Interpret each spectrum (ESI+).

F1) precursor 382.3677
**M [5–30 %]** 100.1119 [C6H14N+]; 129.1414; 137.0576; 195.8223; 365.3613
**S [> 30 %]** 364.3570 [C24H46NO+ (loss of H2O)]
-> Ion C24H48NO2+, likely [M+H]+ of C24H47NO2; structure open. RT 449 s.
Candidates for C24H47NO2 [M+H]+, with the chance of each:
- N-cyclohexyl-12-hydroxyoctadecanamide, CCCCCCC(O)CCCCCCCCCCC(=O)NC1CCCCC1 39%
- N-(6-hydroxyhexyl)octadec-9-enamide, CCCCCCCCC=CCCCCCCCC(=O)NCCCCCCO 4%
- something else 57%

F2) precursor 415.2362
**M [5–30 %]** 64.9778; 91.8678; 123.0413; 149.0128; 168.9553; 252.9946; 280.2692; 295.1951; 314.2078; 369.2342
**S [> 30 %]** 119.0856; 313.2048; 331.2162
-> Unassigned. RT 458 s.

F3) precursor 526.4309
**W [≤ 5 %]** 94.8969
**M [5–30 %]** 91.8683; 177.1120; 284.9850; 290.3374; 327.2025 [C14H31O8+]; 342.6791
**S [> 30 %]** 89.0597; 133.0859
-> Ion C27H60NO8+, likely [M+NH4]+ of C27H56O8; structure open. Likely class: Organooxygen compounds. RT 437 s.
Candidates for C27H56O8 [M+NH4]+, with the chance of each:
- CCCCCCCCCCCCCOCCOCCOCCOCCOCCOCCOCCO 19%
- CCCCCCCCCCCC(C)OCCOCCOCCOCCOCCOCCOCCO (in silico) 10%
- something else 71%

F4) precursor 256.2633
**W [≤ 5 %]** 57.0703 [C4H9+]; 102.0915 [C5H12NO+]; 116.1070 [C6H14NO+]; 130.1229 [C7H16NO+]; 173.1313; 174.0275; 186.1352; 232.9273
**S [> 30 %]** 256.2634 [precursor]
-> Ion C16H34NO+, likely [M+H]+ of C16H33NO; structure open. RT 438 s.
Candidates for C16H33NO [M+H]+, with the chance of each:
- Palmitamide, CCCCCCCCCCCCCCCC(N)=O 21%
- something else 79%

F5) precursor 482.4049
**W [≤ 5 %]** 57.0706; 239.1484 [C10H23O6+]
**M [5–30 %]** 177.1122
**S [> 30 %]** 89.0597; 133.0858; 283.1750 [C12H27O7+]
-> Ion C25H56NO7+, likely [M+NH4]+ of C25H52O7; structure open. Likely class: Organooxygen compounds. RT 439 s.
Candidates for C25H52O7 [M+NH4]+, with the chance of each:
- CCCCCCCCCCCCCOCCOCCOCCOCCOCCOCCO 28%
- CCCCCCCCCCCC(C)OCCOCCOCCOCCOCCOCCO (in silico) 6%
- something else 66%

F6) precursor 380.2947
**W [≤ 5 %]** 57.0702; 60.9238; 78.0597; 81.0702; 91.8672; 117.0702 [C9H9+]; 117.8562; 119.0854 [C9H11+]; 133.1013; 146.0148; 149.0596; 169.1650; 255.9266; 298.2168 [C20H28NO+ (loss of C6H10)]
**M [5–30 %]** 55.0547 [C4H7+]; 95.0859 [C7H11+]; 109.1013 [C8H13+]; 131.0860 [C10H11+]; 155.0860 [C12H11+]; 159.1168 [C12H15+]; 174.1363; 185.1320 [C14H17+]; 211.1481 [C16H19+]; 255.2121 [C19H27+]; 375.1842
**S [> 30 %]** 83.0857 [C6H11+]; 173.1326 [C13H17+]; 253.1956 [C19H25+]; 380.2940 [precursor]
-> Composition C26H38NO+; not identified further. RT 415 s.

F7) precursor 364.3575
**M [5–30 %]** 55.0548 [C4H7+]; 57.0702 [C4H9+]; 69.0702 [C5H9+]; 81.0700 [C6H9+]; 83.0856 [C6H11+]; 86.0959 [C5H12N+]; 95.0856 [C7H11+]; 97.1014 [C7H13+]; 100.0757 [C5H10NO+]; 100.1122 [C6H14N+]; 109.1017 [C8H13+]; 117.0698 [C9H9+]; 119.0856 [C9H11+]; 132.0527; 133.0647; 135.1166 [C10H15+]; 282.2801 [C18H36NO+ (loss of C6H10)]
**S [> 30 %]** 364.3571 [precursor]
-> Ion C24H46NO+, likely [M+H]+ of C24H45NO; structure open. RT 457 s.

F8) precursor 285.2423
**M [5–30 %]** 57.0340 [C3H5O+]; 58.0657; 60.9224; 67.0546 [C5H7+]; 69.0704 [C5H9+]; 81.0700 [C6H9+]; 83.0859 [C6H11+]; 85.1012 [C6H13+]; 95.0854 [C7H11+]; 97.1011 [C7H13+]; 109.1012 [C8H13+]; 137.1328 [C10H17+]; 166.1102; 229.2155 [C14H29O2+ (loss of C3H4O)]
**S [> 30 %]** 57.0703 [C4H9+]; 71.0858 [C5H11+]; 285.2427 [precursor]
-> MG 14:0, C17H34O4, [M+H-H2O]+ (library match). Belongs to monoacylglycerol. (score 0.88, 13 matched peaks). RT 416 s.

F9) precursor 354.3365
**W [≤ 5 %]** 64.0937; 69.0701 [C5H9+]; 80.9293; 121.1015; 135.1177; 279.3379; 324.0360
**M [5–30 %]** 57.0703 [C4H9+]; 83.0856 [C6H11+]; 100.1122 [C6H14N+]; 336.3641; 337.3264; 354.3370 [precursor]
**S [> 30 %]** 336.3260 [C22H42NO+ (loss of H2O)]
-> Ion C22H44NO2+, likely [M+H]+ of C22H43NO2; structure open. RT 411 s.

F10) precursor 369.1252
**W [≤ 5 %]** 62.8983; 91.8654; 105.0699 [C8H9+]; 107.0491 [C7H7O+]; 109.0645 [C7H9O+]; 116.9094; 123.0408; 127.9128; 179.0854 [C14H11+]; 189.0311 [C7H10O4P+]; 241.1026; 243.0575; 243.0856; 264.0986; 279.0790; 293.0989
**M [5–30 %]** 91.0541 [C7H7+]; 165.0701 [C13H9+]; 166.0776 [C13H10+•]; 181.1002 [C14H13+]; 256.1248 [C20H16+•]; 261.0683 [C14H14O3P+]
**S [> 30 %]** 369.1252 [precursor]
-> Composition C21H22O4P+; not identified further. Likely class: Organic phosphoric acids and derivatives. RT 424 s.

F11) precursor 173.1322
**W [≤ 5 %]** 57.0706 [C4H9+]; 84.9599; 118.0355; 157.9366
**M [5–30 %]** 91.8661; 100.0245; 122.0193; 132.0889; 145.1016 [C11H13+ (loss of C2H4)]; 150.0139
**S [> 30 %]** 131.0856 [C10H11+ (loss of C3H6)]; 173.1327 [precursor]
-> Composition C13H17+; not identified further. RT 399 s.

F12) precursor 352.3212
**W [≤ 5 %]** 55.0548 [C4H7+]; 97.1008 [C7H13+]; 211.0761
**M [5–30 %]** 81.0699 [C6H9+]; 83.0857 [C6H11+]; 90.9771; 95.0854 [C7H11+]; 109.1013 [C8H13+]; 123.1167 [C9H15+]; 147.0806 [C10H11O+]; 271.2269
**S [> 30 %]** 100.1121 [C6H14N+]; 352.3222 [precursor]
-> Ion C22H42NO2+, likely [M+H]+ of C22H41NO2; structure open. RT 421 s.

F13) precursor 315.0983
**W [≤ 5 %]** 55.0547 [C4H7+]; 62.0821; 68.0498 [C4H6N+]; 80.0500; 83.0859 [C6H11+]; 91.8656; 133.1022
**M [5–30 %]** 149.1199 [C10H15N+•]; 200.0404 [C11H8N2S+•]
**S [> 30 %]** 233.0201 [C11H9N2S2+ (loss of C6H10)]; 315.0982 [precursor]
-> Ion C17H19N2S2+, likely [M+H]+ of C17H18N2S2; structure open. Likely class: Benzothiazoles. RT 431 s.

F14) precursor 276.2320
**W [≤ 5 %]** 63.0220 [C5H3+]; 63.0263
**M [5–30 %]** 79.0544 [C6H7+]; 105.0334 [C7H5O+]; 162.0517; 214.9516; 236.2756; 276.2325 [precursor]
**S [> 30 %]** 122.0600 [C7H8NO+]
-> Ion C18H30NO+, likely [M+H]+ of C18H29NO; structure open. Likely class: Benzene and substituted derivatives. RT 419 s.

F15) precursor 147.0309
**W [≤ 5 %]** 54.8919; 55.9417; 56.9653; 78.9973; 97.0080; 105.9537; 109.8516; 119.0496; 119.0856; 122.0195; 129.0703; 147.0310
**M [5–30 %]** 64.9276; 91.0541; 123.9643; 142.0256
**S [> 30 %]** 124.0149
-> Unassigned. RT 423 s.

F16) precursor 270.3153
**W [≤ 5 %]** 54.0280; 82.0200; 99.1169 [C7H15+]; 224.7523; 234.2966; 267.2645
**M [5–30 %]** 85.1013 [C6H13+]
**S [> 30 %]** 57.0704 [C4H9+]; 71.0859 [C5H11+]; 270.3156 [precursor]
-> Composition C18H40N+; not identified further. Likely class: Organonitrogen compounds. RT 440 s.

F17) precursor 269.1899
**W [≤ 5 %]** 69.0701; 95.0856 [C7H11+]; 183.1347
**M [5–30 %]** 214.1308; 226.1348
**S [> 30 %]** 171.0804 [C12H11O+ (loss of C7H14)]; 213.1272 [C15H17O+ (loss of C4H8)]; 227.1429 [C16H19O+ (loss of C3H6)]; 269.1903 [precursor]
-> Composition C19H25O+; not identified further. RT 414 s.

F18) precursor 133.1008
**W [≤ 5 %]** 54.9924; 87.0726
**M [5–30 %]** 89.0022; 90.0006; 92.0577; 98.0072; 104.0620 [C8H8+•]; 117.9597
**S [> 30 %]** 91.0542 [C7H7+ (loss of C3H6)]; 105.0700 [C8H9+ (loss of C2H4)]; 133.1012 [precursor]
-> Composition C10H13+; not identified further. RT 443 s.

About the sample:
Sample origin: Marinobacter
Instrument: Q Exactive
Preparation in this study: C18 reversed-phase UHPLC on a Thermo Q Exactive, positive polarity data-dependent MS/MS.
Dataset: Bacterial inhibitory zone exp 20190118
